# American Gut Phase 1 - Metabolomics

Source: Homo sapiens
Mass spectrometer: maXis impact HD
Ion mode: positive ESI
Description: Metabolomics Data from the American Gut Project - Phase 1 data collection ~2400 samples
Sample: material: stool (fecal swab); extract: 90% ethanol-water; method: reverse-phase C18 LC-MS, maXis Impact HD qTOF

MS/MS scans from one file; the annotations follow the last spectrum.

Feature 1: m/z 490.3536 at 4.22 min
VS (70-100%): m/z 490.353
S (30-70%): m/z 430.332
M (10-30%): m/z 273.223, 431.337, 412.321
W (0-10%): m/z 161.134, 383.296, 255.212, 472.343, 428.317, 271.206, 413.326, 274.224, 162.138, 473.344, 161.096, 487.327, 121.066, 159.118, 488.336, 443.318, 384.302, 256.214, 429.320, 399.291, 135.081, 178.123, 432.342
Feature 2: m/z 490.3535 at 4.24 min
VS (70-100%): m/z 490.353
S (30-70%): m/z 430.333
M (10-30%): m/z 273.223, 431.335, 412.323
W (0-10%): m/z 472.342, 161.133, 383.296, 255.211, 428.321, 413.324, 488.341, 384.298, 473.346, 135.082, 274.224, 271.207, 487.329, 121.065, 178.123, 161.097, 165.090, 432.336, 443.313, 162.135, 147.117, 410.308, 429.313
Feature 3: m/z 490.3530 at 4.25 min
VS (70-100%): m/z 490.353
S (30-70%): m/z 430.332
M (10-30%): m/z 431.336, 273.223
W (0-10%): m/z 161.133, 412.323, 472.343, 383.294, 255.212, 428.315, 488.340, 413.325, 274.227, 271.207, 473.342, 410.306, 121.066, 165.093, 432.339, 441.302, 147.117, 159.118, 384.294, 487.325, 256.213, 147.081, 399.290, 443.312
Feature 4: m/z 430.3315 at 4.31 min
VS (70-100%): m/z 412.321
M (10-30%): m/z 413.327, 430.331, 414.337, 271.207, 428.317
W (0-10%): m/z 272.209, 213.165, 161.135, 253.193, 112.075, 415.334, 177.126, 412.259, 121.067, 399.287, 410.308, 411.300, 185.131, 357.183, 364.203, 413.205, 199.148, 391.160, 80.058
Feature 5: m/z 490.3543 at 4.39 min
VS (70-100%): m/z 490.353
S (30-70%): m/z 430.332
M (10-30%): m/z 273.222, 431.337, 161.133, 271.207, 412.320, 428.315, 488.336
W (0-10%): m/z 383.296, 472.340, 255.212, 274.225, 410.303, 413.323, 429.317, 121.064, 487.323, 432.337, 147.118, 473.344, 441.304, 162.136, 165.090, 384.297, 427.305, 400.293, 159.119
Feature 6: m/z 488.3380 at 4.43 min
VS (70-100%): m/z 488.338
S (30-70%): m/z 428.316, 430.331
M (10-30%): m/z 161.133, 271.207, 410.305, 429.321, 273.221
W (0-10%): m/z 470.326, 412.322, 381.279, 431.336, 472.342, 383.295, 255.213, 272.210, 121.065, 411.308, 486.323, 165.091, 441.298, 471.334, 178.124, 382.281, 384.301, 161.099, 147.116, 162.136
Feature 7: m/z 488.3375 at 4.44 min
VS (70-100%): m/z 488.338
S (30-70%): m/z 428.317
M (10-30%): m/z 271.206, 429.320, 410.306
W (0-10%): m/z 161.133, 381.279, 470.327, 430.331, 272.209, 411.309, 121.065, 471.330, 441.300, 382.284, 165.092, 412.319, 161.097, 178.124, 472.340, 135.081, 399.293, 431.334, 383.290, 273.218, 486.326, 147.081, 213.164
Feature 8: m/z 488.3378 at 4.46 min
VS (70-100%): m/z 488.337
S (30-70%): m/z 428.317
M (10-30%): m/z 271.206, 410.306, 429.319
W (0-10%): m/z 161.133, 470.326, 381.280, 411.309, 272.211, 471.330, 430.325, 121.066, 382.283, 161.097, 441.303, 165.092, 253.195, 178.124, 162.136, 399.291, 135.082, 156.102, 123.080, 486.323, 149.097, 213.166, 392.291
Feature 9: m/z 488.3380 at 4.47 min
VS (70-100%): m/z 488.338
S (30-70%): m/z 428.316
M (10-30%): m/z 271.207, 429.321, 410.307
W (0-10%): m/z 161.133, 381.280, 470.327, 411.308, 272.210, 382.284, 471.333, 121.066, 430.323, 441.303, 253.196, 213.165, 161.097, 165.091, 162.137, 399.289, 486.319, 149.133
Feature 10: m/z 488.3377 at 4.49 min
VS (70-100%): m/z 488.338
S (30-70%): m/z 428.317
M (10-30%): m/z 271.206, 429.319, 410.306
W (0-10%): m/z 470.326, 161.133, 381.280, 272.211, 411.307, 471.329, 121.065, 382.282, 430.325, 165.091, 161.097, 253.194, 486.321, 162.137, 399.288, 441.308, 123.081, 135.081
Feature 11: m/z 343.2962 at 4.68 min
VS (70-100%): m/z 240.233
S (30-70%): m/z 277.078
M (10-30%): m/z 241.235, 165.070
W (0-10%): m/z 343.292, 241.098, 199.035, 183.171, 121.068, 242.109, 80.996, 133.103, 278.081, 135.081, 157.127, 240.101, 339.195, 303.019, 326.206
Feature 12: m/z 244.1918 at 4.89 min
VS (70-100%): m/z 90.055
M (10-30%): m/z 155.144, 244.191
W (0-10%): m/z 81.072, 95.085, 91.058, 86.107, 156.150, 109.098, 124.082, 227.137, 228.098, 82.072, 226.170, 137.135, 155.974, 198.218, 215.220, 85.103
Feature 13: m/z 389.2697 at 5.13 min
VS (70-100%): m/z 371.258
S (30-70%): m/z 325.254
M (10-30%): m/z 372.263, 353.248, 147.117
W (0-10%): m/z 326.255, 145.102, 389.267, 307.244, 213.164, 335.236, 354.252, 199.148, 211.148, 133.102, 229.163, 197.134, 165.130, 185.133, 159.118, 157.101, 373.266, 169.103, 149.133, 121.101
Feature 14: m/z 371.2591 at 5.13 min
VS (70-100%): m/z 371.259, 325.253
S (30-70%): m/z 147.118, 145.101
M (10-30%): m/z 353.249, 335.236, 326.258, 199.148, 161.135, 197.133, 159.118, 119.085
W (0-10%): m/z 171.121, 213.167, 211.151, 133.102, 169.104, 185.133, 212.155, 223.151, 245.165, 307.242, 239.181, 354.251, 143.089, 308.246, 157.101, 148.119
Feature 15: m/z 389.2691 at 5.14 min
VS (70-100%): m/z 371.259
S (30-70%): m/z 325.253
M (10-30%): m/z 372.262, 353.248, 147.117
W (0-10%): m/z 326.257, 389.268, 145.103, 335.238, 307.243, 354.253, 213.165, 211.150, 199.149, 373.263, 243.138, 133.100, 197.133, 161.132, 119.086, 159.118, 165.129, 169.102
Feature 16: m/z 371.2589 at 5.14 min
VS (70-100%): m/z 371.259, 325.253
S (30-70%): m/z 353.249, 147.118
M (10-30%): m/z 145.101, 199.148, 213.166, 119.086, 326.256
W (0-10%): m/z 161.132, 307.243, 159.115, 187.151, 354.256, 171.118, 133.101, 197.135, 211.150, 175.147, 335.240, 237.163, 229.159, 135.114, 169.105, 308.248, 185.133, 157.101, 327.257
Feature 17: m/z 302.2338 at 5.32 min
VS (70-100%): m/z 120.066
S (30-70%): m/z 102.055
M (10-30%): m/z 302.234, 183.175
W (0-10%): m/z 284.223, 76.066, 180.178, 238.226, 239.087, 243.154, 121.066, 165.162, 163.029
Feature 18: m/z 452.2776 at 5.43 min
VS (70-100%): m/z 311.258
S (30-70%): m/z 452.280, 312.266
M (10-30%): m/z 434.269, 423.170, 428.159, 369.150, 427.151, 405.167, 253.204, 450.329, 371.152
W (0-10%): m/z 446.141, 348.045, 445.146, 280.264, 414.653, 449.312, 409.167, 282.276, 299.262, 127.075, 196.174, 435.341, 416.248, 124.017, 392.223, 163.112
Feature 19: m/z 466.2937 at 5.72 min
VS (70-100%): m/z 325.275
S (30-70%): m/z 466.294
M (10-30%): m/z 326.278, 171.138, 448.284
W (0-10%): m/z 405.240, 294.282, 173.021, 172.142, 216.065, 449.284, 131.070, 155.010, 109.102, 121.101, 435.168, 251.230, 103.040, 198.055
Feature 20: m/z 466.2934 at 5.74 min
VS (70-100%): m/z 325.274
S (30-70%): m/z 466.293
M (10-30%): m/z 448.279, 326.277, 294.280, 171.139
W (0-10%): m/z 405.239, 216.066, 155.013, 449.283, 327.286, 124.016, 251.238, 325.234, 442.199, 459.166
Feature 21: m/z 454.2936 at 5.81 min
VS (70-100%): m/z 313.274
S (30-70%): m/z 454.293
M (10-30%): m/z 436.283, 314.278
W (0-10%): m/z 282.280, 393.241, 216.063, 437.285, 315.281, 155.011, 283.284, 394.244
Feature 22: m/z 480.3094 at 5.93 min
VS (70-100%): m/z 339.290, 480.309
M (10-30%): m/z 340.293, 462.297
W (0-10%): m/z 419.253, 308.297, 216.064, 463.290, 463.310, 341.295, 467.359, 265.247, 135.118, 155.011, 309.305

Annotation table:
1 (490.3536): Ion C29H48NO5+, likely [M+H]+ of C29H47NO5; structure open. Likely class: Steroids and steroid derivatives. Estimated probability 0.93.
Peak assignments: 490.353 = C29H48NO5+ (precursor); 472.343 = C29H46NO4+ (loss of H2O); 443.318 = C28H43O4+ (loss of CH5NO); 430.332 = C27H44NO3+ (loss of C2H4O2); 428.317 = C27H42NO3+ (loss of C2H6O2); 412.321 = C27H42NO2+ (loss of C2H6O3); 399.291 = C26H39O3+ (loss of C3H9NO2); 383.296 = C26H39O2+; 273.223 = C19H29O+; 271.206 = C19H27O+; 255.212 = C19H27+; 178.123 = C11H16NO+; 161.096 = C11H13O+; 135.081 = C9H11O+; 121.066 = C8H9O+
Chance of each structure for C29H47NO5 [M+H]+: CC(=O)OC1CC(CO)CNC12OC1CC3C4CCC5CC(O)CCC5(C)C4CCC3(C)C1C2C (in silico) 0.15; CC(=O)OC1CCC2(C)C(CCC3C2CCC2(C)C3CC3OC4(NCC(CO)CC4O)C(C)C32)C1 (in silico) 0.03; something else 0.82
2 (490.3535): Ion C29H48NO5+, likely [M+H]+ of C29H47NO5; structure open. Likely class: Steroids and steroid derivatives. Estimated probability 0.93.
Peak assignments: 490.353 = C29H48NO5+ (precursor); 472.342 = C29H46NO4+ (loss of H2O); 430.333 = C27H44NO3+ (loss of C2H4O2); 412.323 = C27H42NO2+ (loss of C2H6O3); 383.296 = C26H39O2+; 273.223 = C19H29O+; 271.207 = C19H27O+; 255.211 = C19H27+; 178.123 = C11H16NO+; 161.133 = C12H17+; 161.097 = C11H13O+; 121.065 = C8H9O+
Chance of each structure for C29H47NO5 [M+H]+: CC(=O)OC1CC(CO)CNC12OC1CC3C4CCC5CC(O)CCC5(C)C4CCC3(C)C1C2C (in silico) 0.15; CC(=O)OC1CCC2(C)C(CCC3C2CCC2(C)C3CC3OC4(NCC(CO)CC4O)C(C)C32)C1 (in silico) 0.03; something else 0.82
3 (490.3530): Ion C29H48NO5+, likely [M+H]+ of C29H47NO5; structure open. Likely class: Steroids and steroid derivatives.
Peak assignments: 490.353 = C29H48NO5+ (precursor); 472.343 = C29H46NO4+ (loss of H2O); 441.302 = C28H41O4+ (loss of CH7NO); 430.332 = C27H44NO3+ (loss of C2H4O2); 412.323 = C27H42NO2+ (loss of C2H6O3); 410.306 = C27H40NO2+ (loss of C2H8O3); 383.294 = C26H39O2+; 273.223 = C19H29O+; 271.207 = C19H27O+; 255.212 = C19H27+; 161.133 = C12H17+; 159.118 = C12H15+; 147.117 = C11H15+; 121.066 = C8H9O+
Chance of each structure for C29H47NO5 [M+H]+: CC(=O)OC1CC(CO)CNC12OC1CC3C4CCC5CC(O)CCC5(C)C4CCC3(C)C1C2C (in silico) 0.15; CC(=O)OC1CCC2(C)C(CCC3C2CCC2(C)C3CC3OC4(NCC(CO)CC4O)C(C)C32)C1 (in silico) 0.03; something else 0.82
4 (430.3315): Ion formula C27H44NO3+; adduct and structure open. May be an in-source fragment. Estimated probability 1.00.
Peak assignments: 430.331 = C27H44NO3+ (precursor); 412.321 = C27H42NO2+ (loss of H2O); 271.207 = C19H27O+; 213.165 = C16H21+; 112.075 = C6H10NO+
5 (490.3543): Ion C29H48NO5+, likely [M+H]+ of C29H47NO5; structure open. Likely class: Steroids and steroid derivatives. Estimated probability 0.91.
Peak assignments: 490.353 = C29H48NO5+ (precursor); 430.332 = C27H44NO3+ (loss of C2H4O2); 410.303 = C24H42O5+•; 383.296 = C26H39O2+; 273.222 = C19H29O+; 271.207 = C19H27O+; 255.212 = C19H27+; 165.090 = C10H13O2+; 161.133 = C12H17+; 147.118 = C11H15+
Chance of each structure for C29H47NO5 [M+H]+: CC(=O)OC1CC(CO)CNC12OC1CC3C4CCC5CC(O)CCC5(C)C4CCC3(C)C1C2C (in silico) 0.15; CC(=O)OC1CCC2(C)C(CCC3C2CCC2(C)C3CC3OC4(NCC(CO)CC4O)C(C)C32)C1 (in silico) 0.03; something else 0.82
6 (488.3380): Ion formula C29H46NO5+; adduct and structure open. Likely class: Steroids and steroid derivatives. Estimated probability 0.93.
Peak assignments: 488.338 = C29H46NO5+ (precursor); 470.326 = C29H44NO4+ (loss of H2O); 430.331 = C27H44NO3+ (loss of C2H2O2); 428.316 = C27H42NO3+ (loss of C2H4O2); 412.322 = C27H42NO2+ (loss of C2H4O3); 410.305 = C27H40NO2+ (loss of C2H6O3); 383.295 = C26H39O2+; 381.279 = C26H37O2+; 273.221 = C19H29O+; 271.207 = C19H27O+; 178.124 = C11H16NO+; 165.091 = C10H13O2+; 161.133 = C12H17+; 121.065 = C8H9O+
7 (488.3375): Ion C29H46NO5+, likely [M+H]+ of C29H45NO5; structure open. Likely class: Steroids and steroid derivatives. Estimated probability 0.97.
Peak assignments: 488.338 = C29H46NO5+ (precursor); 470.327 = C29H44NO4+ (loss of H2O); 441.300 = C28H41O4+ (loss of CH5NO); 428.317 = C27H42NO3+ (loss of C2H4O2); 410.306 = C27H40NO2+ (loss of C2H6O3); 381.279 = C26H37O2+; 271.206 = C19H27O+; 165.092 = C10H13O2+; 161.133 = C12H17+; 161.097 = C11H13O+; 121.065 = C8H9O+
8 (488.3378): Ion formula C29H46NO5+; adduct and structure open. Likely class: Steroids and steroid derivatives. Estimated probability 1.00.
Peak assignments: 488.337 = C29H46NO5+ (precursor); 470.326 = C29H44NO4+ (loss of H2O); 441.303 = C28H41O4+ (loss of CH5NO); 428.317 = C27H42NO3+ (loss of C2H4O2); 410.306 = C27H40NO2+ (loss of C2H6O3); 381.280 = C26H37O2+; 271.206 = C19H27O+; 165.092 = C10H13O2+; 161.133 = C12H17+; 121.066 = C8H9O+
9 (488.3380): Ion C29H46NO5+, likely [M+H]+ of C29H45NO5; structure open. Likely class: Steroids and steroid derivatives.
Peak assignments: 488.338 = C29H46NO5+ (precursor); 470.327 = C29H44NO4+ (loss of H2O); 428.316 = C27H42NO3+ (loss of C2H4O2); 410.307 = C27H40NO2+ (loss of C2H6O3); 381.280 = C26H37O2+; 271.207 = C19H27O+; 161.133 = C12H17+; 121.066 = C8H9O+
10 (488.3377): Ion C29H46NO5+, likely [M+H]+ of C29H45NO5; structure open. Likely class: Steroids and steroid derivatives. Estimated probability 0.97.
Peak assignments: 488.338 = C29H46NO5+ (precursor); 428.317 = C27H42NO3+ (loss of C2H4O2); 410.306 = C27H40NO2+ (loss of C2H6O3); 381.280 = C26H37O2+; 271.206 = C19H27O+; 165.091 = C10H13O2+; 161.133 = C12H17+; 161.097 = C11H13O+; 121.065 = C8H9O+
11 (343.2962): Ion formula C19H39N2O3+; adduct and structure open. Likely class: Carboxylic acids and derivatives.
Peak assignments: 240.233 = C15H30NO+
12 (244.1918): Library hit: Ala-C10:0; C13H25NO3; [M+H]+; CCCCCCCCCC(=O)NC(C)C(=O)O.
Peak assignments: 244.191 = C13H26NO3+ (precursor); 155.144 = C10H19O+ (loss of C3H7NO2); 95.085 = C7H11+; 90.055 = C3H8NO2+
13 (389.2697): Ion formula C24H37O4+; adduct and structure open. Likely class: Steroids and steroid derivatives.
Peak assignments: 389.267 = C24H37O4+ (precursor); 371.258 = C24H35O3+ (loss of H2O); 353.248 = C24H33O2+ (loss of 2 H2O); 325.254 = C23H33O+ (loss of CH2O2 + H2O); 213.164 = C16H21+; 199.148 = C15H19+; 147.117 = C11H15+; 145.102 = C11H13+
14 (371.2591): Ion formula C24H35O3+; adduct and structure open. Likely class: Steroids and steroid derivatives. Estimated probability 1.00.
Peak assignments: 371.259 = C24H35O3+ (precursor); 353.249 = C24H33O2+ (loss of H2O); 325.253 = C23H33O+ (loss of CH2O2); 307.242 = C23H31+ (loss of CH2O2 + H2O); 199.148 = C15H19+; 197.133 = C15H17+; 185.133 = C14H17+; 157.101 = C12H13+; 145.101 = C11H13+; 119.085 = C9H11+
Chance of each structure for C24H34O3 [M+H]+: CC(CCC(=O)O)C1CCC2C3C=CC4C=CCCC4(C)C3CC(=O)C12C (in silico) 0.10; 3-Oxo-5beta-chola-8(14),11-dien-24-oic Acid, CC(CCC(=O)O)C1CCC2=C3CCC4CC(=O)CCC4(C)C3C=CC21C 0.04; something else 0.86
15 (389.2691): Ion formula C24H37O4+; adduct and structure open. Likely class: Steroids and steroid derivatives.
Peak assignments: 389.268 = C24H37O4+ (precursor); 371.259 = C24H35O3+ (loss of H2O); 353.248 = C24H33O2+ (loss of 2 H2O); 335.238 = C24H31O+ (loss of 3 H2O); 325.253 = C23H33O+ (loss of CH2O2 + H2O); 307.243 = C23H31+ (loss of CH6O4); 213.165 = C16H21+; 147.117 = C11H15+
16 (371.2589): Ion formula C24H35O3+; adduct and structure open. Likely class: Steroids and steroid derivatives.
Peak assignments: 371.259 = C24H35O3+ (precursor); 353.249 = C24H33O2+ (loss of H2O); 325.253 = C23H33O+ (loss of CH2O2); 307.243 = C23H31+ (loss of CH2O2 + H2O); 229.159 = C16H21O+; 199.148 = C15H19+; 185.133 = C14H17+; 171.118 = C13H15+; 161.132 = C12H17+; 145.101 = C11H13+; 119.086 = C9H11+
Chance of each structure for C24H34O3 [M+H]+: CC(CCC(=O)O)C1CCC2C3C=CC4C=CCCC4(C)C3CC(=O)C12C (in silico) 0.10; 3-Oxo-5beta-chola-8(14),11-dien-24-oic Acid, CC(CCC(=O)O)C1CCC2=C3CCC4CC(=O)CCC4(C)C3C=CC21C 0.04; something else 0.86
17 (302.2338): Ion C16H32NO4+, likely [M+H]+ of C16H31NO4; structure open. Likely class: Carboxylic acids and derivatives. Estimated probability 0.94.
Peak assignments: 302.234 = C16H32NO4+ (precursor); 284.223 = C16H30NO3+ (loss of H2O); 183.175 = C12H23O+; 120.066 = C4H10NO3+; 102.055 = C4H8NO2+
Chance of each structure for C16H31NO4 [M+H]+: Thr-C12:0, CCCCCCCCCCCC(=O)NC(C(=O)O)C(C)O 0.21; something else 0.79
18 (452.2776): Level 3: LPE 16:1 | C21H42NO7P | [M+H]+.
Peak assignments: 452.280 = C21H43NO7P+ (precursor); 434.269 = C21H41NO6P+ (loss of H2O); 311.258 = C19H35O3+; 280.264 = C18H34NO+; 163.112 = C11H15O+; 127.075 = C7H11O2+; 124.017 = C2H7NO3P+
19 (466.2937): Fragments are those of a lysophosphatidylethanolamine. Mass fits LPE 17:1, C22H44NO7P, as [M+H]+.
Peak assignments: 466.294 = C22H45NO7P+ (precursor); 448.284 = C22H43NO6P+ (loss of H2O); 405.240 = C20H38O6P+ (loss of C2H7NO); 325.275 = C20H37O3+; 173.021 = C3H10O6P+; 171.138 = C10H19O2+
20 (466.2934): Lipid: LPE 17:1 (C22H44NO7P, [M+H]+).
Peak assignments: 466.293 = C22H45NO7P+ (precursor); 325.274 = C20H37O3+; 294.280 = C19H36NO+; 171.139 = C10H19O2+
21 (454.2936): Fragments are those of a lysophosphatidylethanolamine. Mass fits LPE 16:0, C21H44NO7P, as [M+H]+. The spectrum gives chain length, not branching or attachment site.
Peak assignments: 454.293 = C21H45NO7P+ (precursor); 436.283 = C21H43NO6P+ (loss of H2O); 393.241 = C19H38O6P+ (loss of C2H7NO); 313.274 = C19H37O3+; 282.280 = C18H36NO+; 216.063 = C5H15NO6P+
22 (480.3094): lysophosphatidylethanolamine; LPE 18:1; C23H46NO7P; [M+H]+.
Peak assignments: 480.309 = C23H47NO7P+ (precursor); 462.297 = C23H45NO6P+ (loss of H2O); 339.290 = C21H39O3+; 216.064 = C5H15NO6P+
